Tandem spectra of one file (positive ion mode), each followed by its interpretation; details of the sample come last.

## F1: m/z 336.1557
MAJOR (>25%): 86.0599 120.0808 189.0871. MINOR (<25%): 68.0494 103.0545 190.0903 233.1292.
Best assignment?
C16H22N3O5+; most likely C16H21N3O5 as [M+H]+. No structure assigned. Likely class: Carboxylic acids and derivatives. Confidence 1.00. Retention time: 349 s.
Fragment ions: m/z 68.0494 C4H6N+; m/z 86.0599 C4H8NO+; m/z 103.0545 C8H7+; m/z 120.0808 C8H10N+; m/z 189.0871 C7H13N2O4+ loss of C9H9NO; m/z 233.1292 C13H17N2O2+ loss of C3H5NO3
Structure candidates for C16H21N3O5 [M+H]+, most likely first: NC(Cc1ccccc1)C(=O)N1CC(O)CC1C(=O)NCC(=O)O (in silico), p=0.22; other, p=0.78

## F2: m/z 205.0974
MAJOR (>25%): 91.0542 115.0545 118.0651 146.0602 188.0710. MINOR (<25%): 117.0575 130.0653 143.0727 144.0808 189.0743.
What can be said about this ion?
[M+H]+, C11H12N2O2, NC(Cc1c[nH]c2ccccc12)C(=O)O, Tryptophan [level 2] Stereochemistry is not determined. Retention time: 350 s.
Fragment ions: m/z 91.0542 C7H7+ loss of C4H6N2O2; m/z 115.0545 C9H7+ loss of C2H6N2O2; m/z 117.0575 C8H7N+•; m/z 118.0651 C8H8N+ from *c1c[nH]c2ccccc12; m/z 130.0653 C9H8N+ indolylmethyl (quinolinium); m/z 143.0727 C10H9N+•; m/z 144.0808 C10H10N+ loss of CH3NO2; m/z 146.0602 C9H8NO+ loss of C2H5NO; m/z 188.0710 C11H10NO2+ loss of NH3

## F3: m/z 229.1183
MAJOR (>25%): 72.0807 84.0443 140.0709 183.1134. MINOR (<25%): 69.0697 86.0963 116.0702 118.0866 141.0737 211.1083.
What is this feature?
C10H17N2O4+; most likely C10H16N2O4 as [M+H]+. No structure assigned. Likely class: Carboxylic acids and derivatives. Confidence 0.72. Retention time: 350 s.
Fragment ions: m/z 69.0697 C5H9+ loss of C5H8N2O4; m/z 72.0807 C4H10N+ loss of C6H7NO4; m/z 84.0443 C4H6NO+ loss of C6H11NO3; m/z 86.0963 C5H12N+ loss of C5H5NO4; m/z 116.0702 C5H10NO2+ loss of C5H7NO2; m/z 118.0866 C5H12NO2+ loss of C5H5NO2; m/z 140.0709 C7H10NO2+ loss of C3H7NO2; m/z 183.1134 C9H15N2O2+ loss of CH2O2; m/z 211.1083 C10H15N2O3+ loss of H2O
Structure candidates for C10H16N2O4 [M+H]+, most likely first: Pyroglutamylvaline, CC(C)C(NC(=O)C1CCC(=O)N1)C(=O)O, p=0.20; other, p=0.80

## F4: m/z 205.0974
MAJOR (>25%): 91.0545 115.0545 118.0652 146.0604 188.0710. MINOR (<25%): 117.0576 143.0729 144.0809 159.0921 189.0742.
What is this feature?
Tryptophan, C11H12N2O2, [M+H]+, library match (level 2). SMILES C(c1c[nH]c2ccccc12)C(N)C(=O)O. Retention time: 351 s.
Fragment ions: m/z 91.0545 C7H7+ loss of C4H6N2O2; m/z 115.0545 C9H7+ loss of C2H6N2O2; m/z 117.0576 C8H7N+•; m/z 118.0652 C8H8N+ from *c1c[nH]c2ccccc12; m/z 143.0729 C10H9N+•; m/z 144.0809 C10H10N+ loss of CH3NO2; m/z 146.0604 C9H8NO+ loss of C2H5NO; m/z 159.0921 C10H11N2+ tryptophan immonium; m/z 188.0710 C11H10NO2+ loss of NH3

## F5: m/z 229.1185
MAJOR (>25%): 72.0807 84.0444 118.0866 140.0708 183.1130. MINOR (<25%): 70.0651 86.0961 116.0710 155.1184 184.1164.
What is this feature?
Composition C10H17N2O4+; not identified further. Likely class: Carboxylic acids and derivatives. Confidence 1.00. Retention time: 351 s.
Fragment ions: m/z 70.0651 C4H8N+ loss of C6H9NO4; m/z 72.0807 C4H10N+ loss of C6H7NO4; m/z 84.0444 C4H6NO+ loss of C6H11NO3; m/z 86.0961 C5H12N+ loss of C5H5NO4; m/z 116.0710 C5H10NO2+ loss of C5H7NO2; m/z 118.0866 C5H12NO2+ loss of C5H5NO2; m/z 140.0708 C7H10NO2+ loss of C3H7NO2; m/z 155.1184 C8H15N2O+ loss of C2H2O3; m/z 183.1130 C9H15N2O2+ loss of CH2O2
Structure candidates for C10H16N2O4 [M+H]+, most likely first: Pyroglutamylvaline, CC(C)C(NC(=O)C1CCC(=O)N1)C(=O)O, p=0.29; 3-(3,6-dioxo-5-propan-2-ylpiperazin-2-yl)propanoic acid, CC(C)C1NC(=O)C(CCC(=O)O)NC1=O, p=0.07; other, p=0.64

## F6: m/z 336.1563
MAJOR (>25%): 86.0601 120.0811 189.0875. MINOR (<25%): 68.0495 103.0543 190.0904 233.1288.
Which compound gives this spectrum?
C16H22N3O5+; most likely C16H21N3O5 as [M+H]+. No structure assigned. Likely class: Carboxylic acids and derivatives. Confidence 1.00. Retention time: 351 s.
Fragment ions: m/z 68.0495 C4H6N+; m/z 86.0601 C4H8NO+; m/z 103.0543 C8H7+; m/z 120.0811 C8H10N+; m/z 189.0875 C7H13N2O4+ loss of C9H9NO; m/z 233.1288 C13H17N2O2+ loss of C3H5NO3
Structure candidates for C16H21N3O5 [M+H]+, most likely first: NC(Cc1ccccc1)C(=O)N1CC(O)CC1C(=O)NCC(=O)O (in silico), p=0.22; other, p=0.78

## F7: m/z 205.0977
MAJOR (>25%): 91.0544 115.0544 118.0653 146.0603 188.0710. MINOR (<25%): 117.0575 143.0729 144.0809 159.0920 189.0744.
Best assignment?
Putatively Tryptophan (C11H12N2O2, [M+H]+): NC(Cc1c[nH]c2ccccc12)C(=O)O No standard was run, so an isomer is possible. Retention time: 352 s.
Fragment ions: m/z 91.0544 C7H7+ loss of C4H6N2O2; m/z 115.0544 C9H7+ loss of C2H6N2O2; m/z 117.0575 C8H7N+•; m/z 118.0653 C8H8N+ from *c1c[nH]c2ccccc12; m/z 143.0729 C10H9N+•; m/z 144.0809 C10H10N+ loss of CH3NO2; m/z 146.0603 C9H8NO+ loss of C2H5NO; m/z 159.0920 C10H11N2+ tryptophan immonium; m/z 188.0710 C11H10NO2+ loss of NH3

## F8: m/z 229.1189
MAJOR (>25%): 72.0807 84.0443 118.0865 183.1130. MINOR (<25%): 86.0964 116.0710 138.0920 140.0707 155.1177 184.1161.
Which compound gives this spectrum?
Composition C10H17N2O4+; not identified further. Likely class: Carboxylic acids and derivatives. Confidence 1.00. Retention time: 353 s.
Fragment ions: m/z 72.0807 C4H10N+ loss of C6H7NO4; m/z 84.0443 C4H6NO+ loss of C6H11NO3; m/z 86.0964 C5H12N+ loss of C5H5NO4; m/z 116.0710 C5H10NO2+ loss of C5H7NO2; m/z 118.0865 C5H12NO2+ loss of C5H5NO2; m/z 138.0920 C8H12NO+ loss of C2H5NO3; m/z 140.0707 C7H10NO2+ loss of C3H7NO2; m/z 155.1177 C8H15N2O+ loss of C2H2O3; m/z 183.1130 C9H15N2O2+ loss of CH2O2
Structure candidates for C10H16N2O4 [M+H]+, most likely first: Pyroglutamylvaline, CC(C)C(NC(=O)C1CCC(=O)N1)C(=O)O, p=0.29; 3-(3,6-dioxo-5-propan-2-ylpiperazin-2-yl)propanoic acid, CC(C)C1NC(=O)C(CCC(=O)O)NC1=O, p=0.07; other, p=0.64

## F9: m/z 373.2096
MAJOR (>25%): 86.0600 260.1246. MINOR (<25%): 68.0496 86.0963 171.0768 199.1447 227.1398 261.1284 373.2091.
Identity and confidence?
C16H29N4O6+; most likely C16H28N4O6 as [M+H]+. No structure assigned. Likely class: Carboxylic acids and derivatives. Confidence 1.00. Retention time: 353 s.
Fragment ions: m/z 68.0496 C4H6N+; m/z 86.0600 C4H8NO+; m/z 86.0963 C5H12N+; m/z 171.0768 C7H11N2O3+; m/z 199.1447 C10H19N2O2+ loss of C6H10N2O4; m/z 227.1398 C11H19N2O3+ loss of C5H10N2O3; m/z 260.1246 C10H18N3O5+ loss of C6H11NO; m/z 373.2091 C16H29N4O6+ precursor

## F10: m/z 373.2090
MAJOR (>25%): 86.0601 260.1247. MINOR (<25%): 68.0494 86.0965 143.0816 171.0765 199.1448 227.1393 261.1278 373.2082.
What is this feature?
C16H29N4O6+; most likely C16H28N4O6 as [M+H]+. No structure assigned. Likely class: Carboxylic acids and derivatives. Confidence 1.00. Retention time: 355 s.
Fragment ions: m/z 68.0494 C4H6N+; m/z 86.0601 C4H8NO+; m/z 86.0965 C5H12N+; m/z 143.0816 C6H11N2O2+; m/z 171.0765 C7H11N2O3+; m/z 199.1448 C10H19N2O2+ loss of C6H10N2O4; m/z 227.1393 C11H19N2O3+ loss of C5H10N2O3; m/z 260.1247 C10H18N3O5+ loss of C6H11NO; m/z 373.2082 C16H29N4O6+ precursor

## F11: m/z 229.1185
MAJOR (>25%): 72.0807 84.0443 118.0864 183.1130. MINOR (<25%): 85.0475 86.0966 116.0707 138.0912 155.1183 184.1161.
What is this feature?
Composition C10H17N2O4+; not identified further. Likely class: Carboxylic acids and derivatives. Confidence 1.00. Retention time: 356 s.
Fragment ions: m/z 72.0807 C4H10N+ loss of C6H7NO4; m/z 84.0443 C4H6NO+ loss of C6H11NO3; m/z 86.0966 C5H12N+ loss of C5H5NO4; m/z 116.0707 C5H10NO2+ loss of C5H7NO2; m/z 118.0864 C5H12NO2+ loss of C5H5NO2; m/z 138.0912 C8H12NO+ loss of C2H5NO3; m/z 155.1183 C8H15N2O+ loss of C2H2O3; m/z 183.1130 C9H15N2O2+ loss of CH2O2
Structure candidates for C10H16N2O4 [M+H]+, most likely first: Pyroglutamylvaline, CC(C)C(NC(=O)C1CCC(=O)N1)C(=O)O, p=0.29; 3-(3,6-dioxo-5-propan-2-ylpiperazin-2-yl)propanoic acid, CC(C)C1NC(=O)C(CCC(=O)O)NC1=O, p=0.07; other, p=0.64

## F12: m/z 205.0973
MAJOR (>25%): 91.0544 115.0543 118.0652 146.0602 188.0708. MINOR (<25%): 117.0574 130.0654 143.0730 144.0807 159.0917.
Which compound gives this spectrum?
Putatively Tryptophan (C11H12N2O2, [M+H]+): NC(Cc1c[nH]c2ccccc12)C(=O)O. Compound class: Organoheterocyclic compounds > Indoles and derivatives. Retention time: 356 s.
Fragment ions: m/z 91.0544 C7H7+ loss of C4H6N2O2; m/z 115.0543 C9H7+ loss of C2H6N2O2; m/z 117.0574 C8H7N+•; m/z 118.0652 C8H8N+ from *c1c[nH]c2ccccc12; m/z 130.0654 C9H8N+ indolylmethyl (quinolinium); m/z 143.0730 C10H9N+•; m/z 144.0807 C10H10N+ loss of CH3NO2; m/z 146.0602 C9H8NO+ loss of C2H5NO; m/z 159.0917 C10H11N2+ tryptophan immonium; m/z 188.0708 C11H10NO2+ loss of NH3

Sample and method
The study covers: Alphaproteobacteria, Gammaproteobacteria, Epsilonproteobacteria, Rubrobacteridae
Acquired on: maXis
Study design: Sixty difficult-to-grow marine and terrestrial bacterial strains from four phyla were cultivated and their intracellular metabolomes profiled by LC-MS/MS. The aim was to compare metabolic potential across strains and phyla and pre-select promising producers of novel natural products. The design has one extract per strain and no treatment groups.
Extract: acetone extract of biomass
Method: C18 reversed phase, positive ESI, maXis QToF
Material: bacterial cells
Dataset: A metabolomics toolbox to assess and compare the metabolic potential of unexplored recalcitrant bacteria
Keywords: recalcitrant bacteria, marine bacteria, soil bacteria, novel bacteria species
